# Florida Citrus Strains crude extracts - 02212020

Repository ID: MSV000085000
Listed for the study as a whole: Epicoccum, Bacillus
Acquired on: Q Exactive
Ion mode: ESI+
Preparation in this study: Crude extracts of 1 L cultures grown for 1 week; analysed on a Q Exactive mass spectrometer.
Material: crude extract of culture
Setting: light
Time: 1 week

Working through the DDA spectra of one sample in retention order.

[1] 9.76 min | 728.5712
over 25%: 276.2696 [C19H34N+]	603.4465
5 to 25%: 95.0864 [C7H11+]	96.0817 [C6H10N+]	108.0812 [C7H10N+]	133.1019 [C10H13+]	147.1175 [C11H15+]	259.2428 [C19H31+]	272.2596 [C16H34NO2+]	294.2808 [C19H36NO+]	368.3165 [C22H42NO3+]	530.4945 [C35H64NO2+ (loss of C6H14O7)]	548.5053 [C35H66NO3+ (loss of C6H12O6)]	648.4753
ID: Lipid HexCer 35:2;O3 (C41H77NO9, [M+H]+); chains and positions are not fixed. Estimated probability 0.92.

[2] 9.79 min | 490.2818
over 25%: 216.0664 [C12H10NO3+]	248.0561 [C12H10NO5+]	258.0771 [C14H12NO4+]	418.2390 [C27H32NO3+ (loss of H8O4)]	436.2500 [C27H34NO4+ (loss of 3 H2O)]	454.2610 [C27H36NO5+ (loss of 2 H2O)]	472.2711 [C27H38NO6+ (loss of H2O)]
5 to 25%: 81.0708 [C6H9+]	95.0865 [C7H11+]	135.1175 [C10H15+]	189.1647 [C14H21+]	242.0821 [C14H12NO3+]	276.0861	282.1147
ID: Ion formula C27H40NO7+; adduct and structure open. Estimated probability 0.99.

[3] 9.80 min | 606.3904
over 25%: 89.0606 [C4H9O2+]	133.0866 [C6H13O3+]	509.4071 [C27H57O8+ (loss of H3NO3S)]
5 to 25%: 85.1021 [C6H13+]	117.0921 [C6H13O2+]	177.1129 [C8H17O4+]	271.2630	315.2895	327.2024 [C14H31O8+]	526.4330
up to 5%: 87.0452	97.1024	221.1401	283.1766
ID: C27H60NO11S+; most likely C27H56O11S as [M+NH4]+. No structure assigned. Likely class: Organic sulfuric acids and derivatives. Estimated probability 0.92.
Ranked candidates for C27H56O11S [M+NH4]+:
- CCCCCCCCCCCCCOCCOCCOCCOCCOCCOCCOCCOS(=O)(=O)O, p=0.47
- not listed, p=0.53

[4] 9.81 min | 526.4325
over 25%: 89.0606	133.0867
5 to 25%: 85.1020 [C6H13+]	87.0449 [C4H7O2+]	111.1174 [C8H15+]	177.1129	271.2644 [C17H35O2+]	327.2033 [C14H31O8+ (loss of C13H29N)]	485.2545	509.4057 [C27H57O8+ (loss of NH3)]
up to 5%: 97.1022 [C7H13+]	117.0916 [C6H13O2+]	399.3094	401.3184
ID: C27H60NO8+; most likely C27H56O8 as [M+NH4]+. No structure assigned. Likely class: Organooxygen compounds. Estimated probability 0.93.
Ranked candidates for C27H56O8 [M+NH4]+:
- CCCCCCCCCCCCCOCCOCCOCCOCCOCCOCCOCCO, p=0.19
- CCCCCCCCCCCC(C)OCCOCCOCCOCCOCCOCCOCCO (in silico), p=0.10
- not listed, p=0.71

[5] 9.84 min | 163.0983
over 25%: 82.0535	122.0720 [C6H8N3+ (loss of C2H3N)]	123.0798 [C6H9N3+•]	136.0875 [C7H10N3+ (loss of HCN)]	163.0984 [precursor]
5 to 25%: 81.0456 [C4H5N2+ (loss of C4H6N2)]	95.0612 [C5H7N2+ (loss of C3H4N2)]	97.0769 [C5H9N2+ (loss of C3H2N2)]	140.0825
up to 5%: 110.0720 [C5H8N3+ (loss of C3H3N)]	120.0563	121.0768 [C7H9N2+ (loss of CH2N2)]	146.0718 [C8H8N3+ (loss of NH3)]
ID: Ion formula C8H11N4+; adduct and structure open. Estimated probability 1.00.

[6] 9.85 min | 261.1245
over 25%: 136.0763 [C8H10NO+ (loss of C6H7NO2)]	261.1244 [precursor]
5 to 25%: 98.0609 [C5H8NO+ (loss of C9H9NO2)]	107.0499 [C7H7O+ (loss of C7H10N2O2)]	154.0742	155.0819 [C7H11N2O2+ (loss of C7H6O)]	233.1295 [C13H17N2O2+ (loss of CO)]
up to 5%: 91.0550	113.0722 [C5H9N2O+ (loss of C9H8O2)]	147.0443 [C9H7O2+ (loss of C5H10N2O)]	188.1074 [C12H14NO+ (loss of C2H3NO2)]
ID: [M+H]+ of C14H16N2O3. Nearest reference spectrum cyclo(tyrosyl-prolyl), O=C1C(Cc2ccc(O)cc2)N=C(O)C2CCCN12; the fit is partial, so an isomer is as likely. Belongs to Organic acids and derivatives / Carboxylic acids and derivatives.

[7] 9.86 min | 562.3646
over 25%: 89.0606 [C4H9O2+]	133.0865 [C6H13O3+]	465.3803 [C25H53O7+ (loss of H3NO3S)]
5 to 25%: 85.1021 [C6H13+]	177.1129 [C8H17O4+]	271.2642 [C17H35O2+]	283.1765 [C12H27O7+]	315.2896	482.4070
up to 5%: 97.1020 [C7H13+]	221.1395	239.1502	385.1800
ID: C25H56NO10S+; most likely C25H52O10S as [M+NH4]+. No structure assigned. Likely class: Organic sulfuric acids and derivatives. Estimated probability 0.92.
Ranked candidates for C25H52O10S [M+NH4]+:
- CCCCCCCCCCCCCOCCOCCOCCOCCOCCOCCOS(=O)(=O)O, p=0.47
- not listed, p=0.53

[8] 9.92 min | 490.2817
over 25%: 216.0663 [C12H10NO3+]	248.0563 [C12H10NO5+]	258.0770 [C14H12NO4+]	418.2390 [C27H32NO3+ (loss of H8O4)]	436.2495 [C27H34NO4+ (loss of 3 H2O)]	454.2604 [C27H36NO5+ (loss of 2 H2O)]	472.2710 [C27H38NO6+ (loss of H2O)]
5 to 25%: 81.0708 [C6H9+]	95.0863 [C7H11+]	191.1803 [C14H23+]	242.0818 [C14H12NO3+]	246.0766 [C13H12NO4+]	276.0867	282.1141
ID: Ion formula C27H40NO7+; adduct and structure open. Estimated probability 0.99.

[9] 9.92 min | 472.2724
over 25%: 113.9644	189.1645 [C14H21+]	216.0662 [C12H10NO3+]	248.0560 [C12H10NO5+]	258.0771 [C14H12NO4+]	287.1681	418.2390 [C27H32NO3+ (loss of 3 H2O)]	436.2500 [C27H34NO4+ (loss of 2 H2O)]	454.2604 [C27H36NO5+ (loss of H2O)]	472.2719 [precursor]
5 to 25%: 95.0862 [C7H11+]	211.9322	242.0823 [C14H12NO3+]	282.1125 [C14H18O6+•]
ID: C27H38NO6+; most likely C27H37NO6 as [M+H]+. No structure assigned. Estimated probability 0.94.

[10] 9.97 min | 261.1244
over 25%: 136.0763 [C8H10NO+ (loss of C6H7NO2)]	261.1244 [precursor]
5 to 25%: 98.0609 [C5H8NO+ (loss of C9H9NO2)]	107.0500 [C7H7O+ (loss of C7H10N2O2)]	147.0446 [C9H7O2+ (loss of C5H10N2O)]	154.0742	155.0820 [C7H11N2O2+ (loss of C7H6O)]	233.1295 [C13H17N2O2+ (loss of CO)]
up to 5%: 113.0718 [C5H9N2O+ (loss of C9H8O2)]	119.0502 [C8H7O+ (loss of C6H10N2O2)]	188.1078 [C12H14NO+ (loss of C2H3NO2)]
ID: [M+H]+ of C14H16N2O3. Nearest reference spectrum cyclo(tyrosyl-prolyl), O=C1C(Cc2ccc(O)cc2)N=C(O)C2CCCN12; the fit is partial, so an isomer is as likely. (Organic acids and derivatives / Carboxylic acids and derivatives)

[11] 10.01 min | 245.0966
over 25%: 181.0979 [C9H13N2O2+ (loss of CH4OS)]
5 to 25%: 120.0815 [C8H10N+ (loss of C2H7NO3S)]	125.0717 [C6H9N2O+ (loss of C4H8O2S)]	245.0965 [precursor]
ID: C10H17N2O3S+; most likely C10H16N2O3S as [M+H]+. No structure assigned. Likely class: Carboxylic acids and derivatives. Estimated probability 0.98.
Ranked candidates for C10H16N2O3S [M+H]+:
- Cyclo(L-Pro-OMet), C[S+]([O-])CCC1NC(=O)C2CCCN2C1=O, p=0.41
- not listed, p=0.59

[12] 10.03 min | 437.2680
over 25%: 155.0110 [C3H8O5P+]	339.2908 [C21H39O3+ (loss of H3PO4)]
5 to 25%: 81.0709 [C6H9+]	83.0864 [C6H11+]	95.0864 [C7H11+]	97.1018 [C7H13+]	98.9850 [H4O4P+]	107.0865 [C8H11+]	109.1020 [C8H13+]	121.1019 [C9H13+]	123.1176 [C9H15+]	135.1176 [C10H15+]	149.1330 [C11H17+]	265.2538 [C18H33O+ (loss of C3H9O6P)]
ID: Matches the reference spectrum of LPA 18:1: C21H41O7P, ion [M+H]+. (lysophosphatidic acid)

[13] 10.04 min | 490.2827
over 25%: 216.0667 [C12H10NO3+]	258.0770 [C14H12NO4+]	418.2390 [C27H32NO3+ (loss of H8O4)]	454.2604 [C27H36NO5+ (loss of 2 H2O)]	472.2714 [C27H38NO6+ (loss of H2O)]
5 to 25%: 81.0709 [C6H9+]	95.0864 [C7H11+]	135.1172 [C10H15+]	242.0823 [C14H12NO3+]	244.0976 [C14H14NO3+]	248.0564 [C12H10NO5+]	276.0874 [C14H14NO5+]	282.1138	436.2508 [C27H34NO4+ (loss of 3 H2O)]
ID: Ion formula C27H40NO7+; adduct and structure open. Estimated probability 0.99.

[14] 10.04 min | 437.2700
over 25%: 155.0109 [C3H8O5P+]	339.2904 [C21H39O3+ (loss of H3PO4)]
5 to 25%: 81.0710 [C6H9+]	83.0867 [C6H11+]	90.9778	93.0710 [C7H9+]	95.0862 [C7H11+]	97.1023 [C7H13+]	98.9850 [H4O4P+]	109.1021 [C8H13+]	121.1022 [C9H13+]	135.1178 [C10H15+]	149.1333 [C11H17+]	265.2546 [C18H33O+ (loss of C3H9O6P)]
ID: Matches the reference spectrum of LPA 18:1: C21H41O7P, ion [M+H]+. (lysophosphatidic acid)

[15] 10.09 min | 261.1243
over 25%: 136.0763 [C8H10NO+ (loss of C6H7NO2)]	261.1244 [precursor]
5 to 25%: 98.0609 [C5H8NO+ (loss of C9H9NO2)]	107.0499 [C7H7O+ (loss of C7H10N2O2)]	147.0447 [C9H7O2+ (loss of C5H10N2O)]	154.0742	155.0821 [C7H11N2O2+ (loss of C7H6O)]	233.1291 [C13H17N2O2+ (loss of CO)]	237.9089
up to 5%: 113.0716 [C5H9N2O+ (loss of C9H8O2)]	119.0497 [C8H7O+ (loss of C6H10N2O2)]	188.1075 [C12H14NO+ (loss of C2H3NO2)]
ID: C14H16N2O3, [M+H]+: cyclo(tyrosyl-prolyl) or an isomer (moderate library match). O=C1C(Cc2ccc(O)cc2)N=C(O)C2CCCN12. Class: Carboxylic acids and derivatives.

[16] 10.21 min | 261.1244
over 25%: 136.0763 [C8H10NO+ (loss of C6H7NO2)]	261.1243 [precursor]
5 to 25%: 98.0609 [C5H8NO+ (loss of C9H9NO2)]	107.0500 [C7H7O+ (loss of C7H10N2O2)]	147.0447 [C9H7O2+ (loss of C5H10N2O)]	154.0743	155.0822 [C7H11N2O2+ (loss of C7H6O)]	233.1291 [C13H17N2O2+ (loss of CO)]	237.9094
up to 5%: 113.0717 [C5H9N2O+ (loss of C9H8O2)]	119.0499 [C8H7O+ (loss of C6H10N2O2)]	188.1076 [C12H14NO+ (loss of C2H3NO2)]
ID: [M+H]+ of C14H16N2O3. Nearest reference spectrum cyclo(tyrosyl-prolyl), O=C1C(Cc2ccc(O)cc2)N=C(O)C2CCCN12; the fit is partial, so an isomer is as likely. Compound class: Carboxylic acids and derivatives.

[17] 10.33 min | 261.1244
over 25%: 107.0500 [C7H7O+ (loss of C7H10N2O2)]	136.0763 [C8H10NO+ (loss of C6H7NO2)]	261.1243 [precursor]
5 to 25%: 98.0610 [C5H8NO+ (loss of C9H9NO2)]	147.0446 [C9H7O2+ (loss of C5H10N2O)]	154.0744	155.0821 [C7H11N2O2+ (loss of C7H6O)]	233.1293 [C13H17N2O2+ (loss of CO)]	237.9094
up to 5%: 91.0552	113.0716 [C5H9N2O+ (loss of C9H8O2)]	119.0499 [C8H7O+ (loss of C6H10N2O2)]	188.1078 [C12H14NO+ (loss of C2H3NO2)]
ID: Tentative: cyclo(tyrosyl-prolyl) (C14H16N2O3, [M+H]+), O=C1C(Cc2ccc(O)cc2)N=C(O)C2CCCN12, or a close isomer. Class: Organic acids and derivatives / Carboxylic acids and derivatives.

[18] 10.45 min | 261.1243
over 25%: 136.0762 [C8H10NO+ (loss of C6H7NO2)]	261.1243 [precursor]
5 to 25%: 98.0609 [C5H8NO+ (loss of C9H9NO2)]	107.0499 [C7H7O+ (loss of C7H10N2O2)]	147.0446 [C9H7O2+ (loss of C5H10N2O)]	154.0742	155.0819 [C7H11N2O2+ (loss of C7H6O)]	233.1290 [C13H17N2O2+ (loss of CO)]	237.9087
up to 5%: 113.0716 [C5H9N2O+ (loss of C9H8O2)]	119.0498 [C8H7O+ (loss of C6H10N2O2)]	188.1080 [C12H14NO+ (loss of C2H3NO2)]
ID: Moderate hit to cyclo(tyrosyl-prolyl), C1(O)=NC(Cc2ccc(O)cc2)C(=O)N2CCCC12; C14H16N2O3 as [M+H]+. The formula is firmer than the structure. (Carboxylic acids and derivatives)

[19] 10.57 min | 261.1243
over 25%: 136.0762 [C8H10NO+ tyrosine immonium]	261.1242 [precursor]
5 to 25%: 98.0609 [C5H8NO+ (loss of C9H9NO2)]	107.0499 [C7H7O+ hydroxybenzyl]	147.0447 [C9H7O2+ (loss of C5H10N2O)]	154.0744	155.0821 [C7H11N2O2+ (piece *C1N=C(O)C2CCCN2C1=O)]	233.1294 [C13H17N2O2+ (loss of CO)]
up to 5%: 113.0716 [C5H9N2O+ (loss of C9H8O2)]	188.1077 [C12H14NO+ (loss of C2H3NO2)]	237.9092
ID: [M+H]+ of cyclo(tyrosyl-prolyl) (C14H16N2O3); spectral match. O=C1C(Cc2ccc(O)cc2)N=C(O)C2CCCN12. Compound class: Organic acids and derivatives / Carboxylic acids and derivatives.

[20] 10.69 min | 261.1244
over 25%: 136.0763 [C8H10NO+ tyrosine immonium]	261.1244 [precursor]
5 to 25%: 98.0609 [C5H8NO+ (loss of C9H9NO2)]	107.0500 [C7H7O+ hydroxybenzyl]	147.0447 [C9H7O2+ (loss of C5H10N2O)]	154.0742	155.0821 [C7H11N2O2+ (piece *C1N=C(O)C2CCCN2C1=O)]	233.1295 [C13H17N2O2+ (loss of CO)]
up to 5%: 113.0717 [C5H9N2O+ (loss of C9H8O2)]	119.0499 [C8H7O+ (loss of C6H10N2O2)]	188.1081 [C12H14NO+ (loss of C2H3NO2)]	237.9089
ID: Neutral formula C14H16N2O3 ([M+H]+); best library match cyclo(tyrosyl-prolyl), SMILES O=C1C(Cc2ccc(O)cc2)N=C(O)C2CCCN12. Belongs to Carboxylic acids and derivatives.

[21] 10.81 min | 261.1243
over 25%: 107.0499 [C7H7O+ hydroxybenzyl]	136.0763 [C8H10NO+ tyrosine immonium]	261.1243 [precursor]
5 to 25%: 98.0609 [C5H8NO+ (loss of C9H9NO2)]	147.0447 [C9H7O2+ (loss of C5H10N2O)]	154.0742	155.0821 [C7H11N2O2+ (piece *C1N=C(O)C2CCCN2C1=O)]	233.1293 [C13H17N2O2+ (loss of CO)]
up to 5%: 91.0548	113.0716 [C5H9N2O+ (loss of C9H8O2)]	119.0499 [C8H7O+ (loss of C6H10N2O2)]	188.1079 [C12H14NO+ (loss of C2H3NO2)]	237.9092
ID: [M+H]+ of cyclo(tyrosyl-prolyl) (C14H16N2O3); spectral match. C12CCCN1C(=O)C(Cc1ccc(O)cc1)N=C2O. (Organic acids and derivatives / Carboxylic acids and derivatives)

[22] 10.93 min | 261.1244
over 25%: 136.0763 [C8H10NO+ tyrosine immonium]	261.1244 [precursor]
5 to 25%: 98.0609 [C5H8NO+ (loss of C9H9NO2)]	107.0499 [C7H7O+ hydroxybenzyl]	147.0446 [C9H7O2+ (loss of C5H10N2O)]	154.0741	155.0821 [C7H11N2O2+ (piece *C1N=C(O)C2CCCN2C1=O)]	233.1296 [C13H17N2O2+ (loss of CO)]
up to 5%: 91.0549	119.0499 [C8H7O+ (loss of C6H10N2O2)]	188.1082 [C12H14NO+ (loss of C2H3NO2)]	237.9090
ID: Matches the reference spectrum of cyclo(tyrosyl-prolyl). Formula C14H16N2O3, ion [M+H]+, structure O=C1C(Cc2ccc(O)cc2)N=C(O)C2CCCN12. Belongs to Organic acids and derivatives > Carboxylic acids and derivatives.
